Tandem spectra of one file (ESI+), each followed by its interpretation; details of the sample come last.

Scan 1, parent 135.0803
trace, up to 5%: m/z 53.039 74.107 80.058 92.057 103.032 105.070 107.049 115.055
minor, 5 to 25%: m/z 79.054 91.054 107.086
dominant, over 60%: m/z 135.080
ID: Ion formula C9H11O+; adduct and structure open. tR 2.5 min.
Peak formulas, by exact mass: 53.039 C4H5+ | 79.054 C6H7+ | 91.054 C7H7+ | 105.070 C8H9+ | 107.049 C7H7O+ | 107.086 C8H11+ | 135.080 C9H11O+ (precursor)

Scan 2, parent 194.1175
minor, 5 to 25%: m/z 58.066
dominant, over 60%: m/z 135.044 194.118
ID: C11H16NO2+; most likely C11H15NO2 as [M+H]+. No structure assigned. tR 1.6 min.
Structure candidates for C11H15NO2 [M+H]+, most likely first: 1,3-Benzodioxolylbutanamine, CCC(N)Cc1ccc2c(c1)OCO2 0.18 | 3-[[ethyl(methyl)amino]methyl]benzoic acid, CCN(C)Cc1cccc(C(=O)O)c1 0.06 | CNC(C)Cc1cccc(C(=O)O)c1 (in silico) 0.03 | other 0.73
Peak formulas, by exact mass: 58.066 C3H8N+ | 135.044 C8H7O2+ | 194.118 C11H16NO2+ (precursor)

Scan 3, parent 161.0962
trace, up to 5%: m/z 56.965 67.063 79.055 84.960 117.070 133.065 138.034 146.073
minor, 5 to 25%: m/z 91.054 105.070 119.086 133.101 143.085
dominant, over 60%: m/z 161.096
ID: Ion formula C11H13O+; adduct and structure open. tR 2.4 min.
Peak formulas, by exact mass: 79.055 C6H7+ | 91.054 C7H7+ | 105.070 C8H9+ | 117.070 C9H9+ | 119.086 C9H11+ | 133.065 C9H9O+ | 133.101 C10H13+ | 143.085 C11H11+ | 146.073 C10H10O+• | 161.096 C11H13O+ (precursor)

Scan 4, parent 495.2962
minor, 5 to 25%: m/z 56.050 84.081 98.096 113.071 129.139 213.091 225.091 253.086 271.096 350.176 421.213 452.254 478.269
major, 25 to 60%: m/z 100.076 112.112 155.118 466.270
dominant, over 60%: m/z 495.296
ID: C28H39N4O4+; most likely C28H38N4O4 as [M+H]+. No structure assigned. Likely class: Macrolactams. tR 2.5 min.
Structure candidates for C28H38N4O4 [M+H]+, most likely first: O=C1CC2NCCCNCCCCN(CCCN1)C(=O)CCc1ccc(O)c(c1)Oc1ccc2cc1 (in silico) 0.18 | other 0.82
Peak formulas, by exact mass: 56.050 C3H6N+ | 84.081 C5H10N+ | 98.096 C6H12N+ | 100.076 C5H10NO+ | 112.112 C7H14N+ | 113.071 C5H9N2O+ | 129.139 C7H17N2+ | 155.118 C8H15N2O+ | 213.091 C14H13O2+ | 225.091 C15H13O2+ | 253.086 C16H13O3+ | 271.096 C16H15O4+ | 350.176 C22H24NO3+ | 421.213 C25H29N2O4+ | 452.254 C26H34N3O4+ | 466.270 C27H36N3O4+ | 478.269 C28H36N3O4+ | 495.296 C28H39N4O4+ (precursor)

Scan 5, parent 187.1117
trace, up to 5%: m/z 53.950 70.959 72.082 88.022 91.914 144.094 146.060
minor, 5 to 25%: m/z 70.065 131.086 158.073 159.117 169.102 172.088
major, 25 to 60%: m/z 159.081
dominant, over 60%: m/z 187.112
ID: The ion is best explained as C13H15O+. tR 2.5 min.
Peak formulas, by exact mass: 131.086 C10H11+ | 144.094 C11H12+• | 158.073 C11H10O+• | 159.081 C11H11O+ | 159.117 C12H15+ | 169.102 C13H13+ | 172.088 C12H12O+• | 187.112 C13H15O+ (precursor)

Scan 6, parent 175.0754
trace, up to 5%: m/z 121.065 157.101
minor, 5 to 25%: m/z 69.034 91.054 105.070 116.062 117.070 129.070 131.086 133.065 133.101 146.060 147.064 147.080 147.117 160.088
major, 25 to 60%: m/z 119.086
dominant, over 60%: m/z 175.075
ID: Ion formula C11H11O2+; adduct and structure open. Likely class: Coumarins and derivatives. tR 2.5 min.
Peak formulas, by exact mass: 69.034 C4H5O+ | 91.054 C7H7+ | 105.070 C8H9+ | 116.062 C9H8+• | 117.070 C9H9+ | 119.086 C9H11+ | 121.065 C8H9O+ | 129.070 C10H9+ | 131.086 C10H11+ | 133.065 C9H9O+ | 147.080 C10H11O+ | 175.075 C11H11O2+ (precursor)

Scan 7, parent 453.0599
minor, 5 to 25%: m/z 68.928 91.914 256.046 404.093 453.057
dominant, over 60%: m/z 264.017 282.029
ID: Not annotated. tR 1.6 min.

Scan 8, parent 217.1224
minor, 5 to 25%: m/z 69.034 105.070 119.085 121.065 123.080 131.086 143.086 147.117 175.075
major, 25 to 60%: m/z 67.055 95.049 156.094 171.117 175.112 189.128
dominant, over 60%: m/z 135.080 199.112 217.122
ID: Ion formula C14H17O2+; adduct and structure open. tR 2.4 min.
Peak formulas, by exact mass: 67.055 C5H7+ | 69.034 C4H5O+ | 95.049 C6H7O+ | 105.070 C8H9+ | 119.085 C9H11+ | 121.065 C8H9O+ | 123.080 C8H11O+ | 131.086 C10H11+ | 135.080 C9H11O+ | 143.086 C11H11+ | 147.117 C11H15+ | 156.094 C12H12+• | 171.117 C13H15+ | 175.075 C11H11O2+ | 175.112 C12H15O+ | 189.128 C13H17O+ | 199.112 C14H15O+ | 217.122 C14H17O2+ (precursor)

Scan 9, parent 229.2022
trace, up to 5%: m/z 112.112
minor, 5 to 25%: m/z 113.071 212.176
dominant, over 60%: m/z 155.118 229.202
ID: C11H25N4O+; most likely C11H24N4O as [M+H]+. No structure assigned. tR 2.5 min.
Structure candidates for C11H24N4O [M+H]+, most likely first: NCCCNCCCCN1CCCNC1=O (in silico) 0.15 | N-(3-aminopropyl)-N'-(3-isocyanatopropyl)butane-1,4-diamine, NCCCNCCCCNCCCN=C=O 0.03 | other 0.82
Peak formulas, by exact mass: 112.112 C7H14N+ | 113.071 C5H9N2O+ | 155.118 C8H15N2O+ | 212.176 C11H22N3O+ | 229.202 C11H25N4O+ (precursor)

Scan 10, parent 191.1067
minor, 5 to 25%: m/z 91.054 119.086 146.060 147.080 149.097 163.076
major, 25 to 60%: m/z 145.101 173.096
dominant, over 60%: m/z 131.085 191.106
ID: Ion formula C12H15O2+; adduct and structure open. tR 2.2 min.
Peak formulas, by exact mass: 91.054 C7H7+ | 119.086 C9H11+ | 131.085 C10H11+ | 145.101 C11H13+ | 147.080 C10H11O+ | 149.097 C10H13O+ | 163.076 C10H11O2+ | 173.096 C12H13O+ | 191.106 C12H15O2+ (precursor)

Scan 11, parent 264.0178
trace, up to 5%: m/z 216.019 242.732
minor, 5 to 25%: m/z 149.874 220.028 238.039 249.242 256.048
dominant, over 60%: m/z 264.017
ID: Not annotated. tR 1.6 min.

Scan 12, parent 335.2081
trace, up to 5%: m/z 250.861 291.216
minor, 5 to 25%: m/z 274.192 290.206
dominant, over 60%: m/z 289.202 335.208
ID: Unassigned. tR 2.3 min.

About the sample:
Organism or sample type: Mus musculus
Acquired on: Q Exactive
Study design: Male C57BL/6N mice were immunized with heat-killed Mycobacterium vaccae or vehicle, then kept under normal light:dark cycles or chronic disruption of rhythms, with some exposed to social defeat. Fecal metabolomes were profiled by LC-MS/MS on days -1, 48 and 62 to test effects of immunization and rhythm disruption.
Sample: social defeat: SHC; treatment: vehicle (borate-buffered saline); setting: chronic disruption of rhythms; strain: C57BL/6N; method: C18 reverse phase, positive mode, Q Exactive; material: feces; time: day 62; latitude and longitude as deposited: 40.10 N, 107.25 W
Dataset: ONR Primary - Stool
Repository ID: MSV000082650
